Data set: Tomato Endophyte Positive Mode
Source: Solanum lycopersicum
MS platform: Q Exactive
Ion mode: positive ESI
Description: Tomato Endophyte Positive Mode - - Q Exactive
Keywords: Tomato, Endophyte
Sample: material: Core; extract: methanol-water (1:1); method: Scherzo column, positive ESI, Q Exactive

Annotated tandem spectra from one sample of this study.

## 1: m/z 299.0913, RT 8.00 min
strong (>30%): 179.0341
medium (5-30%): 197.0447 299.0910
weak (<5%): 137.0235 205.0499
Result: Tentative composition C17H15O5+. Estimated probability 0.51.
Peak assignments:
- 137.0235 = C7H5O3+
- 179.0341 = C9H7O4+
- 197.0447 = C9H9O5+
- 299.0910 = C17H15O5+ (precursor)

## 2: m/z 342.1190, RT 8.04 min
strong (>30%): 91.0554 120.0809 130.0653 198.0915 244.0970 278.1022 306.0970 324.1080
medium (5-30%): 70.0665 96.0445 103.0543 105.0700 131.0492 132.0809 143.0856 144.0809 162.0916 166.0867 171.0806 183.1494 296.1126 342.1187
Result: Ion C15H20NO8+, likely [M+H]+ of C15H19NO8; structure open. Class: Carboxylic acids and derivatives. Estimated probability 0.98.
Structure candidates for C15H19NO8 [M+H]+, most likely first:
- O=C(O)C(Cc1ccccc1)NCC(=O)C(O)C(O)C(O)C(=O)O, p=0.13
- O=C(O)C(Cc1ccccc1)NC(=O)C1OC(O)C(O)C(O)C1O (in silico), p=0.11
- something else, p=0.76
Peak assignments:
- 91.0554 = C7H7+
- 96.0445 = C5H6NO+
- 103.0543 = C8H7+
- 105.0700 = C8H9+
- 120.0809 = C8H10N+
- 130.0653 = C9H8N+
- 131.0492 = C9H7O+
- 132.0809 = C9H10N+
- 143.0856 = C11H11+
- 144.0809 = C10H10N+
- 162.0916 = C10H12NO+
- 166.0867 = C9H12NO2+
- 171.0806 = C12H11O+
- 198.0915 = C13H12NO+
- 244.0970 = C14H14NO3+ (loss of CH6O5)
- 278.1022 = C14H16NO5+ (loss of CH2O2 + H2O)
- 296.1126 = C14H18NO6+ (loss of CH2O2)
- 306.0970 = C15H16NO6+ (loss of 2 H2O)
- 324.1080 = C15H18NO7+ (loss of H2O)
- 342.1187 = C15H20NO8+ (precursor)

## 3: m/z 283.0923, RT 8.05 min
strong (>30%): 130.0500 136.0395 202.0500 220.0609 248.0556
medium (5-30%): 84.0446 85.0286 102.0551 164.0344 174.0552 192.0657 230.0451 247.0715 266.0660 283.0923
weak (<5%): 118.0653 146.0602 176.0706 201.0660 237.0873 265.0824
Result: Composition C12H15N2O6+; not identified further. Class: Carboxylic acids and derivatives. Estimated probability 1.00.
Peak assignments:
- 84.0446 = C4H6NO+
- 85.0286 = C4H5O2+
- 102.0551 = C4H8NO2+
- 130.0500 = C5H8NO3+
- 136.0395 = C7H6NO2+
- 164.0344 = C8H6NO3+
- 174.0552 = C10H8NO2+
- 192.0657 = C10H10NO3+ (loss of C2H5NO3)
- 202.0500 = C11H8NO3+ (loss of CH7NO3)
- 220.0609 = C11H10NO4+ (loss of CH5NO2)
- 230.0451 = C12H8NO4+ (loss of 2 H2O + NH3)
- 237.0873 = C11H13N2O4+ (loss of CH2O2)
- 247.0715 = C12H11N2O4+ (loss of 2 H2O)
- 248.0556 = C12H10NO5+ (loss of H2O + NH3)
- 266.0660 = C12H12NO6+ (loss of NH3)
- 283.0923 = C12H15N2O6+ (precursor)

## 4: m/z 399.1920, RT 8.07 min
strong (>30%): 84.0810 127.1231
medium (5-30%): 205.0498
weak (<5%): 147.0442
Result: Ion C22H27N2O5+, likely [M+H]+ of C22H26N2O5; structure open. Estimated probability 0.80.
Structure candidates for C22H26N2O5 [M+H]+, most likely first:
- CN1CCN(CCOc2cc(O)c3c(c2)OC(c2ccc(O)cc2)CC3=O)CC1 (in silico), p=0.16
- something else, p=0.84
Peak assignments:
- 84.0810 = C5H10N+
- 127.1231 = C7H15N2+
- 205.0498 = C11H9O4+

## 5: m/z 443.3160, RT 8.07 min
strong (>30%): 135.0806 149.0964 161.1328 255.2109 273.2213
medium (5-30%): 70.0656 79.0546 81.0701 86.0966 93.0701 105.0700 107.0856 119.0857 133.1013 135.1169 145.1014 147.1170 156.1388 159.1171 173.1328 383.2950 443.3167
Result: Composition C28H43O4+; not identified further. Estimated probability 0.92.
Peak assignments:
- 79.0546 = C6H7+
- 81.0701 = C6H9+
- 93.0701 = C7H9+
- 105.0700 = C8H9+
- 107.0856 = C8H11+
- 119.0857 = C9H11+
- 133.1013 = C10H13+
- 135.0806 = C9H11O+
- 135.1169 = C10H15+
- 145.1014 = C11H13+
- 147.1170 = C11H15+
- 149.0964 = C10H13O+
- 159.1171 = C12H15+
- 161.1328 = C12H17+
- 173.1328 = C13H17+
- 255.2109 = C19H27+
- 273.2213 = C19H29O+
- 383.2950 = C26H39O2+ (loss of C2H4O2)
- 443.3167 = C28H43O4+ (precursor)

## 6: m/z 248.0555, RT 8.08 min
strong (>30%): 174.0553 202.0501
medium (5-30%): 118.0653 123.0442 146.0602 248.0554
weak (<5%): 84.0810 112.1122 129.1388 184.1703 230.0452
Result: Composition C12H10NO5+; not identified further. Estimated probability 1.00. Possibly an in-source product of 3.
Peak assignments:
- 118.0653 = C8H8N+
- 123.0442 = C7H7O2+
- 146.0602 = C9H8NO+
- 174.0553 = C10H8NO2+ (loss of C2H2O3)
- 202.0501 = C11H8NO3+ (loss of CH2O2)
- 248.0554 = C12H10NO5+ (precursor)

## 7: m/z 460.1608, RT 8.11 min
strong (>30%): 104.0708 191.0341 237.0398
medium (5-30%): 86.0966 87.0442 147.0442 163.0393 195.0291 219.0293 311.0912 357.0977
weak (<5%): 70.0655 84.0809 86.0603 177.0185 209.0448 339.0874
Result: Composition C23H26NO9+; not identified further. Estimated probability 0.93.
Peak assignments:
- 86.0603 = C4H8NO+
- 86.0966 = C5H12N+
- 87.0442 = C4H7O2+
- 104.0708 = C4H10NO2+
- 147.0442 = C9H7O2+
- 163.0393 = C9H7O3+
- 191.0341 = C10H7O4+
- 195.0291 = C9H7O5+
- 209.0448 = C10H9O5+
- 219.0293 = C11H7O5+
- 237.0398 = C11H9O6+
- 311.0912 = C18H15O5+
- 339.0874 = C19H15O6+
- 357.0977 = C19H17O7+

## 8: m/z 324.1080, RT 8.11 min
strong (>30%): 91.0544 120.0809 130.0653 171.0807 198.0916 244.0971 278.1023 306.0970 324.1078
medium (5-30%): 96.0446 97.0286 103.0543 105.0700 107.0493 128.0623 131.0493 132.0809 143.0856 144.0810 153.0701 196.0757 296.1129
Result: Composition C15H18NO7+; not identified further. Estimated probability 0.99.
Structure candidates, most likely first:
- O=C(O)C(Cc1ccccc1)NC(=O)C1OC(O)C(O)C(O)C1O as [M+H-H2O]+ (in silico), p=0.08
- O=C(O)C(Cc1ccccc1)NCC(=O)C1OC(=O)C(O)C1O as [M+H]+, p=0.04
- something else, p=0.88
Peak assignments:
- 91.0544 = C7H7+
- 96.0446 = C5H6NO+
- 97.0286 = C5H5O2+
- 103.0543 = C8H7+
- 105.0700 = C8H9+
- 107.0493 = C7H7O+
- 120.0809 = C8H10N+
- 128.0623 = C10H8+•
- 130.0653 = C9H8N+
- 131.0493 = C9H7O+
- 132.0809 = C9H10N+
- 143.0856 = C11H11+
- 144.0810 = C10H10N+
- 153.0701 = C12H9+
- 171.0807 = C12H11O+
- 196.0757 = C13H10NO+
- 198.0916 = C13H12NO+
- 244.0971 = C14H14NO3+ (loss of CH4O4)
- 278.1023 = C14H16NO5+ (loss of CH2O2)
- 296.1129 = C14H18NO6+ (loss of CO)
- 306.0970 = C15H16NO6+ (loss of H2O)
- 324.1078 = C15H18NO7+ (precursor)

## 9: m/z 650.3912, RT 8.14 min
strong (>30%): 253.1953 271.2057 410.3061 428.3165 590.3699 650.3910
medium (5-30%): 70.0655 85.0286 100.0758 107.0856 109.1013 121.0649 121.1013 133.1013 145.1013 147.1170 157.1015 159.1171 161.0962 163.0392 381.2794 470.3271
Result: Ion C35H56NO10+, likely [M+H]+ of C35H55NO10; structure open. Estimated probability 0.97.
Peak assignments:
- 70.0655 = C4H8N+
- 85.0286 = C4H5O2+
- 100.0758 = C5H10NO+
- 107.0856 = C8H11+
- 109.1013 = C8H13+
- 121.0649 = C8H9O+
- 121.1013 = C9H13+
- 133.1013 = C10H13+
- 145.1013 = C11H13+
- 147.1170 = C11H15+
- 157.1015 = C12H13+
- 159.1171 = C12H15+
- 161.0962 = C11H13O+
- 163.0392 = C9H7O3+
- 253.1953 = C19H25+
- 271.2057 = C19H27O+
- 381.2794 = C26H37O2+
- 410.3061 = C27H40NO2+
- 428.3165 = C27H42NO3+
- 470.3271 = C29H44NO4+
- 590.3699 = C33H52NO8+ (loss of C2H4O2)
- 650.3910 = C35H56NO10+ (precursor)

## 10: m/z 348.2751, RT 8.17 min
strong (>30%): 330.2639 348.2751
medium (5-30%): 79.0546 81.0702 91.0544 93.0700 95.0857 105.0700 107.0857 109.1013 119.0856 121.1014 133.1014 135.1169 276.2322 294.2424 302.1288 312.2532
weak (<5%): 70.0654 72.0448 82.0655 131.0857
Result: Ion C18H38NO5+, likely [M+H]+ of C18H37NO5; structure open. Estimated probability 0.97.
Peak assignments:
- 70.0654 = C4H8N+
- 72.0448 = C3H6NO+
- 79.0546 = C6H7+
- 81.0702 = C6H9+
- 82.0655 = C5H8N+
- 91.0544 = C7H7+
- 93.0700 = C7H9+
- 95.0857 = C7H11+
- 105.0700 = C8H9+
- 107.0857 = C8H11+
- 109.1013 = C8H13+
- 119.0856 = C9H11+
- 121.1014 = C9H13+
- 131.0857 = C10H11+
- 133.1014 = C10H13+
- 135.1169 = C10H15+
- 276.2322 = C18H30NO+ (loss of H8O4)
- 294.2424 = C18H32NO2+ (loss of 3 H2O)
- 312.2532 = C18H34NO3+ (loss of 2 H2O)
- 330.2639 = C18H36NO4+ (loss of H2O)
- 348.2751 = C18H38NO5+ (precursor)

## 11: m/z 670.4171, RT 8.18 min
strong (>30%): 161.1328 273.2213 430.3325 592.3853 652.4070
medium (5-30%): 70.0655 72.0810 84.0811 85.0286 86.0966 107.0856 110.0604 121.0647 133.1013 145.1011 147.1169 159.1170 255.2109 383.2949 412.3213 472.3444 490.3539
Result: Composition C35H60NO11+; not identified further. Class: Steroids and steroid derivatives. Estimated probability 0.98.
Peak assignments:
- 70.0655 = C4H8N+
- 72.0810 = C4H10N+
- 84.0811 = C5H10N+
- 85.0286 = C4H5O2+
- 86.0966 = C5H12N+
- 107.0856 = C8H11+
- 110.0604 = C6H8NO+
- 121.0647 = C8H9O+
- 133.1013 = C10H13+
- 145.1011 = C11H13+
- 147.1169 = C11H15+
- 159.1170 = C12H15+
- 161.1328 = C12H17+
- 255.2109 = C19H27+
- 273.2213 = C19H29O+
- 383.2949 = C26H39O2+
- 412.3213 = C27H42NO2+
- 430.3325 = C27H44NO3+
- 472.3444 = C29H46NO4+
- 490.3539 = C29H48NO5+
- 592.3853 = C33H54NO8+ (loss of C2H6O3)
- 652.4070 = C35H58NO10+ (loss of H2O)

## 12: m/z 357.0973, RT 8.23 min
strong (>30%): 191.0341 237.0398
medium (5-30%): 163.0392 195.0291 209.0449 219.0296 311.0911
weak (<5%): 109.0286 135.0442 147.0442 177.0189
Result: Composition C19H17O7+; not identified further. Estimated probability 1.00.
Peak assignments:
- 163.0392 = C9H7O3+
- 191.0341 = C10H7O4+
- 195.0291 = C9H7O5+
- 209.0449 = C10H9O5+
- 219.0296 = C11H7O5+
- 237.0398 = C11H9O6+
- 311.0911 = C18H15O5+ (loss of CH2O2)

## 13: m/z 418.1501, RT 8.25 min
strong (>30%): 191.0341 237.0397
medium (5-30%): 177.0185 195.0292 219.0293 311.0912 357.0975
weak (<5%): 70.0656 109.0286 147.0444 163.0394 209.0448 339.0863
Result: Composition C21H24NO8+; not identified further. Estimated probability 0.98.
Peak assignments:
- 163.0394 = C9H7O3+
- 177.0185 = C9H5O4+
- 191.0341 = C10H7O4+
- 195.0292 = C9H7O5+
- 209.0448 = C10H9O5+
- 219.0293 = C11H7O5+
- 237.0397 = C11H9O6+
- 311.0912 = C18H15O5+
- 357.0975 = C19H17O7+ (loss of C2H7NO)

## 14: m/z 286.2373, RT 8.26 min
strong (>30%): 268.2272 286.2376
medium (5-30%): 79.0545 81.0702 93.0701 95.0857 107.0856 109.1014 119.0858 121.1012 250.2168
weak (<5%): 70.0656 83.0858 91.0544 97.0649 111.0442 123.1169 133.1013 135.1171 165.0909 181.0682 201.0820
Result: Ion C16H32NO3+, likely [M+H]+ of C16H31NO3; structure open. Estimated probability 0.71.
Peak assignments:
- 79.0545 = C6H7+
- 81.0702 = C6H9+
- 91.0544 = C7H7+
- 93.0701 = C7H9+
- 95.0857 = C7H11+
- 107.0856 = C8H11+
- 109.1014 = C8H13+
- 119.0858 = C9H11+
- 121.1012 = C9H13+
- 250.2168 = C16H28NO+ (loss of 2 H2O)
- 268.2272 = C16H30NO2+ (loss of H2O)
- 286.2376 = C16H32NO3+ (precursor)

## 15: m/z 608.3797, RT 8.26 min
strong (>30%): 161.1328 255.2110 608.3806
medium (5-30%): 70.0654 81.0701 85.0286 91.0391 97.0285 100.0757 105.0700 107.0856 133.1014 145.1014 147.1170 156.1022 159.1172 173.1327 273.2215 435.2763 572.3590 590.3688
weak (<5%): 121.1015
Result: Composition C33H54NO9+; not identified further. Class: Steroids and steroid derivatives. Estimated probability 0.99.
Peak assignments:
- 70.0654 = C4H8N+
- 81.0701 = C6H9+
- 85.0286 = C4H5O2+
- 91.0391 = C3H7O3+
- 97.0285 = C5H5O2+
- 100.0757 = C5H10NO+
- 105.0700 = C8H9+
- 107.0856 = C8H11+
- 121.1015 = C9H13+
- 133.1014 = C10H13+
- 145.1014 = C11H13+
- 147.1170 = C11H15+
- 156.1022 = C8H14NO2+
- 159.1172 = C12H15+
- 161.1328 = C12H17+
- 173.1327 = C13H17+
- 255.2110 = C19H27+
- 273.2215 = C19H29O+
- 435.2763 = C25H39O6+
- 572.3590 = C33H50NO7+ (loss of 2 H2O)
- 590.3688 = C33H52NO8+ (loss of H2O)
- 608.3806 = C33H54NO9+ (precursor)

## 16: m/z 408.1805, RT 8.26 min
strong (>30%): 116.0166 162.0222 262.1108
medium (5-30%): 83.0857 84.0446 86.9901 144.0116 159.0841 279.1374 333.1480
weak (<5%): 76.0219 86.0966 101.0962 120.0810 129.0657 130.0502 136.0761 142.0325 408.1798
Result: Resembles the [M+H]+ spectrum of S-hexyl-glutathione (CCCCCCSCC(NC(=O)CCC(N)C(=O)O)C(=O)NCC(=O)O, m/z 392.1850); the precursor differs by +O. So [M+H]+ of C16H29N3O7S. The scaffold is a hypothesis.
Peak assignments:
- 76.0219 = C2H6NS+
- 83.0857 = C6H11+
- 84.0446 = C4H6NO+
- 86.9901 = C3H3OS+
- 101.0962 = C6H13O+
- 116.0166 = C4H6NOS+
- 129.0657 = C5H9N2O2+
- 130.0502 = C5H8NO3+
- 144.0116 = C5H6NO2S+
- 159.0841 = C8H15OS+
- 162.0222 = C5H8NO3S+
- 262.1108 = C11H20NO4S+
- 279.1374 = C11H23N2O4S+
- 333.1480 = C14H25N2O5S+ (loss of C2H5NO2)
- 408.1798 = C16H30N3O7S+ (precursor)

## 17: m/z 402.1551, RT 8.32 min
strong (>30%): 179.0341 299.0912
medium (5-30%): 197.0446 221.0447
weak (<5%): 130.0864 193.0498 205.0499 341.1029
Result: Tentative composition C21H24NO7+. Estimated probability 0.69.
Peak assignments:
- 179.0341 = C9H7O4+
- 197.0446 = C9H9O5+
- 221.0447 = C11H9O5+
- 299.0912 = C17H15O5+

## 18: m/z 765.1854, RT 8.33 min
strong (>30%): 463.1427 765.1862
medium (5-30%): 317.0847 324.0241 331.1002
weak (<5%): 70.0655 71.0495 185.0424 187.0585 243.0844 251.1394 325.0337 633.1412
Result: [M+Na]+ of C32H38O20: quercetin 3-(2G-xylosylrutinoside), CC1OC(OCC2OC(Oc3c(-c4ccc(O)c(O)c4)oc4cc(O)cc(O)c4c3=O)C(OC3OCC(O)C(O)C3O)C(O)C2O)C(O)C(O)C1O, or an isomer much like it. Class: Flavonoids. Estimated probability 0.97.
Structure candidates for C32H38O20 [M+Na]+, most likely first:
- CC1OC(OCC2OC(Oc3c(-c4ccc(O)c(O)c4)oc4cc(O)cc(O)c4c3=O)C(OC3OCC(O)(CO)C3O)C(O)C2O)C(O)C(O)C1O, p=0.15
- CC1OC(OCC2OC(Oc3c(-c4ccc(O)c(O)c4)oc4cc(O)cc(O)c4c3=O)C(O)C(OC3OCC(O)(CO)C3O)C2O)C(O)C(O)C1O, p=0.12
- quercetin 3-(2G-xylosylrutinoside), CC1OC(OCC2OC(Oc3c(-c4ccc(O)c(O)c4)oc4cc(O)cc(O)c4c3=O)C(OC3OCC(O)C(O)C3O)C(O)C2O)C(O)C(O)C1O, p=0.07
- something else, p=0.66
Peak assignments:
- 71.0495 = C4H7O+
- 185.0424 = C6H10NaO5+
- 317.0847 = C11H18NaO9+
- 324.0241 = C15H9NaO7+•
- 331.1002 = C12H20NaO9+
- 463.1427 = C17H28NaO13+
- 765.1862 = C32H38NaO20+ (precursor)

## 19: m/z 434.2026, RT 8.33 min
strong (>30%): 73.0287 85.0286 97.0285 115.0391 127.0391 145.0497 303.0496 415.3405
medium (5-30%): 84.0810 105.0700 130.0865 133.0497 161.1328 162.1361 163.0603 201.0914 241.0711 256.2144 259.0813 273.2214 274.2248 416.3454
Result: Composition C19H32NO10+; not identified further. Class: Organooxygen compounds. Estimated probability 1.00.
Peak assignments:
- 73.0287 = C3H5O2+
- 85.0286 = C4H5O2+
- 97.0285 = C5H5O2+
- 105.0700 = C8H9+
- 115.0391 = C5H7O3+
- 127.0391 = C6H7O3+
- 133.0497 = C5H9O4+
- 145.0497 = C6H9O4+
- 161.1328 = C12H17+
- 163.0603 = C6H11O5+
- 201.0914 = C13H13O2+
- 241.0711 = C11H13O6+
- 259.0813 = C11H15O7+

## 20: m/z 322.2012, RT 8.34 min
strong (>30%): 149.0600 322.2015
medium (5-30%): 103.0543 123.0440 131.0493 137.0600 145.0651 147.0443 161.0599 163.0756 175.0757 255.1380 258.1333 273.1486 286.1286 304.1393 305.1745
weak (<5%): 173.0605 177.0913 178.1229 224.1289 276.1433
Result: Composition C18H28NO4+; not identified further. Estimated probability 0.99.
Peak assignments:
- 103.0543 = C8H7+
- 123.0440 = C7H7O2+
- 131.0493 = C9H7O+
- 137.0600 = C8H9O2+
- 145.0651 = C10H9O+
- 147.0443 = C9H7O2+
- 149.0600 = C9H9O2+
- 161.0599 = C10H9O2+
- 163.0756 = C10H11O2+
- 173.0605 = C11H9O2+
- 175.0757 = C11H11O2+
- 177.0913 = C11H13O2+
- 178.1229 = C11H16NO+
- 224.1289 = C12H18NO3+ (loss of C6H10O)
- 255.1380 = C17H19O2+ (loss of CH9NO2)
- 273.1486 = C17H21O3+ (loss of CH7NO)
- 305.1745 = C18H25O4+ (loss of NH3)
- 322.2015 = C18H28NO4+ (precursor)

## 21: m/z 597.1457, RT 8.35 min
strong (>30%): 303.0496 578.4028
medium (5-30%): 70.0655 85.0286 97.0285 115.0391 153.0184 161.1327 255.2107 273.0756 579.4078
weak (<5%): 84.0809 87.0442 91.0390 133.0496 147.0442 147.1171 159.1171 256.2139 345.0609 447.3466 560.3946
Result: Composition C26H29O16+; not identified further. Class: Flavonoids. Estimated probability 1.00.
Peak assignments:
- 85.0286 = C4H5O2+
- 97.0285 = C5H5O2+
- 115.0391 = C5H7O3+
- 147.0442 = C9H7O2+
- 153.0184 = C7H5O4+
- 161.1327 = C12H17+
- 273.0756 = C15H13O5+
- 303.0496 = C15H11O7+

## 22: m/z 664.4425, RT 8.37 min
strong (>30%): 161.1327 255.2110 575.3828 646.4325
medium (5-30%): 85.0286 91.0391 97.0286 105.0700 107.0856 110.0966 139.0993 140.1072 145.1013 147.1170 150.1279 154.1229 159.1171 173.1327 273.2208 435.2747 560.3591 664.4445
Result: Tentative composition C37H62NO9+. Estimated probability 0.81.
Peak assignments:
- 85.0286 = C4H5O2+
- 91.0391 = C3H7O3+
- 97.0286 = C5H5O2+
- 105.0700 = C8H9+
- 107.0856 = C8H11+
- 110.0966 = C7H12N+
- 140.1072 = C8H14NO+
- 145.1013 = C11H13+
- 147.1170 = C11H15+
- 150.1279 = C10H16N+
- 154.1229 = C9H16NO+
- 159.1171 = C12H15+
- 161.1327 = C12H17+
- 173.1327 = C13H17+
- 255.2110 = C19H27+
- 273.2208 = C19H29O+
- 435.2747 = C25H39O6+
- 560.3591 = C32H50NO7+
- 575.3828 = C33H53NO7+•
- 646.4325 = C37H60NO8+ (loss of H2O)
- 664.4445 = C37H62NO9+ (precursor)

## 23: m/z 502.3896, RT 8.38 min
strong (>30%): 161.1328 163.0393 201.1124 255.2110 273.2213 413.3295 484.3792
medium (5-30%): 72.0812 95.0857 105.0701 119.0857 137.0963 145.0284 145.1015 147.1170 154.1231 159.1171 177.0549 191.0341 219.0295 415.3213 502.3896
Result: Tentative composition C31H52NO4+. Class: Steroids and steroid derivatives. Estimated probability 0.81.
Peak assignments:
- 72.0812 = C4H10N+
- 95.0857 = C7H11+
- 105.0701 = C8H9+
- 119.0857 = C9H11+
- 137.0963 = C9H13O+
- 145.0284 = C9H5O2+
- 145.1015 = C11H13+
- 147.1170 = C11H15+
- 154.1231 = C9H16NO+
- 159.1171 = C12H15+
- 161.1328 = C12H17+
- 163.0393 = C9H7O3+
- 177.0549 = C10H9O3+
- 191.0341 = C10H7O4+
- 201.1124 = C10H17O4+
- 255.2110 = C19H27+
- 273.2213 = C19H29O+
- 413.3295 = C27H43NO2+•
- 415.3213 = C27H43O3+ (loss of C4H9NO)
- 484.3792 = C31H50NO3+ (loss of H2O)
- 502.3896 = C31H52NO4+ (precursor)

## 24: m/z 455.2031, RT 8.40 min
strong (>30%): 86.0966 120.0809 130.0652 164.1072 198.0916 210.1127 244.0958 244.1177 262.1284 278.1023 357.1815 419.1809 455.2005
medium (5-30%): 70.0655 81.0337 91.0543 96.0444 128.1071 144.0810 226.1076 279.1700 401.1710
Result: Ion C21H31N2O9+, likely [M+H]+ of C21H30N2O9; structure open. Class: Carboxylic acids and derivatives. Estimated probability 0.91.
Peak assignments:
- 70.0655 = C4H8N+
- 81.0337 = C5H5O+
- 86.0966 = C5H12N+
- 91.0543 = C7H7+
- 96.0444 = C5H6NO+
- 120.0809 = C8H10N+
- 128.1071 = C7H14NO+
- 130.0652 = C9H8N+
- 144.0810 = C10H10N+
- 164.1072 = C10H14NO+
- 198.0916 = C13H12NO+
- 210.1127 = C11H16NO3+
- 226.1076 = C11H16NO4+
- 244.1177 = C11H18NO5+
- 262.1284 = C11H20NO6+
- 278.1023 = C14H16NO5+
- 279.1700 = C15H23N2O3+
- 357.1815 = C20H25N2O4+ (loss of CH6O5)
- 401.1710 = C21H25N2O6+ (loss of 3 H2O)
- 419.1809 = C21H27N2O7+ (loss of 2 H2O)
- 455.2005 = C21H31N2O9+ (precursor)

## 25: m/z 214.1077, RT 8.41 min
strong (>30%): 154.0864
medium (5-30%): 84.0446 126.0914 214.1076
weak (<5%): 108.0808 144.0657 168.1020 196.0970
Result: Composition C10H16NO4+; not identified further. Class: Carboxylic acids and derivatives. Estimated probability 1.00.
Peak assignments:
- 84.0446 = C4H6NO+
- 126.0914 = C7H12NO+ (loss of C3H4O3)
- 144.0657 = C6H10NO3+ (loss of C4H6O)
- 154.0864 = C8H12NO2+ (loss of C2H4O2)
- 214.1076 = C10H16NO4+ (precursor)
